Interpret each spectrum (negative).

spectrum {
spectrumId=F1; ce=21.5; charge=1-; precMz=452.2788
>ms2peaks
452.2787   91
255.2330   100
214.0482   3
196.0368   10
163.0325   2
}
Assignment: [M-H]- of LPE 16:0, C21H44NO7P (rule-based lipid annotation). It comes off at 167 s.
Assigned peaks: 452.2787 C21H43NO7P- (precursor); 255.2330 C16H31O2-

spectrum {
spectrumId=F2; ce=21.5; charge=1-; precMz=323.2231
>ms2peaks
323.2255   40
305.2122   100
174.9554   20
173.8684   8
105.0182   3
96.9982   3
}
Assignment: Ion formula C19H31O4-; adduct and structure open. Estimated probability 0.99. It comes off at 177 s.
Assigned peaks: 323.2255 C19H31O4- (precursor); 305.2122 C19H29O3- (loss of H2O)

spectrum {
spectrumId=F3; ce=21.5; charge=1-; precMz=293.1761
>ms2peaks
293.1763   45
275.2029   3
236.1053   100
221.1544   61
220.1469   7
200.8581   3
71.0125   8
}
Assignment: Ion formula C17H25O4-; adduct and structure open. Estimated probability 1.00. It comes off at 178 s.
Assigned peaks: 293.1763 C17H25O4- (precursor); 236.1053 C13H16O4-•; 221.1544 C14H21O2- (loss of C3H4O2)

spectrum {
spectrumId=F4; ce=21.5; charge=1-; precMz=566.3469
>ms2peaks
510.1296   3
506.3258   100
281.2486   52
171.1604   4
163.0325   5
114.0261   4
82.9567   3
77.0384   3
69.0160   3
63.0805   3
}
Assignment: Fragments are those of a lysophosphatidylcholine. Mass fits LPC 18:1, C26H52NO7P, as [M+HCOO]-. It comes off at 181 s.
Assigned peaks: 506.3258 C25H49NO7P- (loss of C2H4O2); 281.2486 C18H33O2-

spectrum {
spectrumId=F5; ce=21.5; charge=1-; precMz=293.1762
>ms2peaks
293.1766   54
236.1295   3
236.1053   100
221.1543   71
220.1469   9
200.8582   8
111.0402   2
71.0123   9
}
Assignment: Ion formula C17H25O4-; adduct and structure open. Estimated probability 1.00. It comes off at 189 s.
Assigned peaks: 293.1766 C17H25O4- (precursor); 236.1053 C13H16O4-•; 221.1543 C14H21O2- (loss of C3H4O2)

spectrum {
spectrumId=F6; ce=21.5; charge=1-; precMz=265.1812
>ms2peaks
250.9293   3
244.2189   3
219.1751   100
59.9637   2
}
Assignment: Ion formula C16H25O3-; adduct and structure open. Estimated probability 0.99. It comes off at 205 s.
Assigned peaks: 219.1751 C15H23O- (loss of CH2O2)

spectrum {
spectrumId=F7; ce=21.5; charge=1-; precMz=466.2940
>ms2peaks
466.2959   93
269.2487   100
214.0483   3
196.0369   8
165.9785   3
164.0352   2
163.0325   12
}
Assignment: lysophosphatidylethanolamine; LPE 17:0; C22H46NO7P; [M-H]-. The spectrum gives chain length, not branching or attachment site. It comes off at 207 s.
Assigned peaks: 466.2959 C22H45NO7P- (precursor); 269.2487 C17H33O2-

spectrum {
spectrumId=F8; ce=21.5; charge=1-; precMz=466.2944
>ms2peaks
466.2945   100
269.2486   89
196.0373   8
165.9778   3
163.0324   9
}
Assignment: Level 3: LPE 17:0 | C22H46NO7P | [M-H]-. It comes off at 218 s.
Assigned peaks: 466.2945 C22H45NO7P- (precursor); 269.2486 C17H33O2-; 196.0373 C5H11NO5P-

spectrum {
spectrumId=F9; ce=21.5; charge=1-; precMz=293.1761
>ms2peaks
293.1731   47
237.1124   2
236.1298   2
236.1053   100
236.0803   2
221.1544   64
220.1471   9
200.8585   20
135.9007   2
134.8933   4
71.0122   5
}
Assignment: C17H25O4-; most likely C17H26O4 as [M-H]-. No structure assigned. Estimated probability 0.97. It comes off at 224 s.
Structure candidates for C17H26O4 [M-H]-, most likely first: 36% CC(C)(C)C1=CC(O)(CCC(=O)O)C=C(C(C)(C)C)C1=O; 4% CCOC(=O)C1=CC(O)(C(C)(C)C)C(=O)C(C(C)(C)C)=C1; 4% (3,5-ditert-butyl-4-hydroxyphenyl) 3-hydroxypropanoate, CC(C)(C)c1cc(OC(=O)CCO)cc(C(C)(C)C)c1O; 56% something else
Assigned peaks: 293.1731 C17H25O4- (precursor); 236.1053 C13H16O4-•; 221.1544 C14H21O2- (loss of C3H4O2)

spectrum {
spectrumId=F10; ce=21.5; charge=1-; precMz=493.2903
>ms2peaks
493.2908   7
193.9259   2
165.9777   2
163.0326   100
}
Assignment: Unknown. It comes off at 224 s.

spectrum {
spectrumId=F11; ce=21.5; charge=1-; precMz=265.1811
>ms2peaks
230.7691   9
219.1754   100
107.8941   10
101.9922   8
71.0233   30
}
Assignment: Ion formula C16H25O3-; adduct and structure open. Estimated probability 0.91. It comes off at 238 s.
Assigned peaks: 219.1754 C15H23O- (loss of CH2O2)

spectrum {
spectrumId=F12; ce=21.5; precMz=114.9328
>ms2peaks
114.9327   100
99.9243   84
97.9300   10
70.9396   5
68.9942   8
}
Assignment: Unassigned. It comes off at 243 s.

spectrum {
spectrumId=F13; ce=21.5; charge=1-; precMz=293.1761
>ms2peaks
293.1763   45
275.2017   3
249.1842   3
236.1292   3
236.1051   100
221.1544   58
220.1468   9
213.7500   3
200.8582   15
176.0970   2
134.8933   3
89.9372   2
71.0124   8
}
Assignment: C17H25O4-; most likely C17H26O4 as [M-H]-. No structure assigned. Estimated probability 0.98. It comes off at 246 s.
Structure candidates for C17H26O4 [M-H]-, most likely first: 36% CC(C)(C)C1=CC(O)(CCC(=O)O)C=C(C(C)(C)C)C1=O; 4% CCOC(=O)C1=CC(O)(C(C)(C)C)C(=O)C(C(C)(C)C)=C1; 4% (3,5-ditert-butyl-4-hydroxyphenyl) 3-hydroxypropanoate, CC(C)(C)c1cc(OC(=O)CCO)cc(C(C)(C)C)c1O; 56% something else
Assigned peaks: 293.1763 C17H25O4- (precursor); 236.1051 C13H16O4-•; 221.1544 C14H21O2- (loss of C3H4O2)

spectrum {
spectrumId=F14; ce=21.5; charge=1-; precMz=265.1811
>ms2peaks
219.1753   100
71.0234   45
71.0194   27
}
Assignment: Ion formula C16H25O3-; adduct and structure open. Estimated probability 0.99. It comes off at 249 s.
Assigned peaks: 219.1753 C15H23O- (loss of CH2O2)

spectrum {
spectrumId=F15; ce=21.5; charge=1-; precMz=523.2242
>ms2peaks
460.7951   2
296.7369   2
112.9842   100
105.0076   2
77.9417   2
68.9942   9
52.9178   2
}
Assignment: No annotation. It comes off at 250 s.

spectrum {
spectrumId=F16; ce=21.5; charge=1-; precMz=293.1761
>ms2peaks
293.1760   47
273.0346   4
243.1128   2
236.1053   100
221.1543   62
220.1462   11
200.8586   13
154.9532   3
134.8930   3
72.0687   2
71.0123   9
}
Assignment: C17H25O4-; most likely C17H26O4 as [M-H]-. No structure assigned. Estimated probability 0.98. It comes off at 257 s.
Structure candidates for C17H26O4 [M-H]-, most likely first: 37% CC(C)(C)C1=CC(O)(CCC(=O)O)C=C(C(C)(C)C)C1=O; 4% CCOC(=O)C1=CC(O)(C(C)(C)C)C(=O)C(C(C)(C)C)=C1; 4% (3,5-ditert-butyl-4-hydroxyphenyl) 3-hydroxypropanoate, CC(C)(C)c1cc(OC(=O)CCO)cc(C(C)(C)C)c1O; 55% something else
Assigned peaks: 293.1760 C17H25O4- (precursor); 236.1053 C13H16O4-•; 221.1543 C14H21O2- (loss of C3H4O2); 220.1462 C14H20O2-•

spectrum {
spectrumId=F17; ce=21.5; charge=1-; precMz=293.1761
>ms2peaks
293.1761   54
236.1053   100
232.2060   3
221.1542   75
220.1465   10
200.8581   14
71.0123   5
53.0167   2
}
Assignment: Ion formula C17H25O4-; adduct and structure open. Estimated probability 1.00. It comes off at 269 s.
Assigned peaks: 293.1761 C17H25O4- (precursor); 236.1053 C13H16O4-•; 221.1542 C14H21O2- (loss of C3H4O2)

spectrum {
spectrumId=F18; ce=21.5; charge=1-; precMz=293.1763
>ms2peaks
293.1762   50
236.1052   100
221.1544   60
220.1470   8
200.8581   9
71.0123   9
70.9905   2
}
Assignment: C17H25O4-; most likely C17H26O4 as [M-H]-. No structure assigned. Estimated probability 0.99. It comes off at 280 s.
Structure candidates for C17H26O4 [M-H]-, most likely first: 37% CC(C)(C)C1=CC(O)(CCC(=O)O)C=C(C(C)(C)C)C1=O; 4% CCOC(=O)C1=CC(O)(C(C)(C)C)C(=O)C(C(C)(C)C)=C1; 4% (3,5-ditert-butyl-4-hydroxyphenyl) 3-hydroxypropanoate, CC(C)(C)c1cc(OC(=O)CCO)cc(C(C)(C)C)c1O; 55% something else
Assigned peaks: 293.1762 C17H25O4- (precursor); 236.1052 C13H16O4-•; 221.1544 C14H21O2- (loss of C3H4O2)

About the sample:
Organism or sample type: Solanum lycopersicum
Instrument: Thermo Q Exactive Plus Orbitrap
Preparation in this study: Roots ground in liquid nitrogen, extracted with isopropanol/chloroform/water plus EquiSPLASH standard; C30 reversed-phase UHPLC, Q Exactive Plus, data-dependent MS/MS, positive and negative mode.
Method: C30 reversed phase, negative mode
Strain: Moneymaker
Treatment: control (no waterlogging)
Extract: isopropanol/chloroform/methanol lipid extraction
Material: roots
Title: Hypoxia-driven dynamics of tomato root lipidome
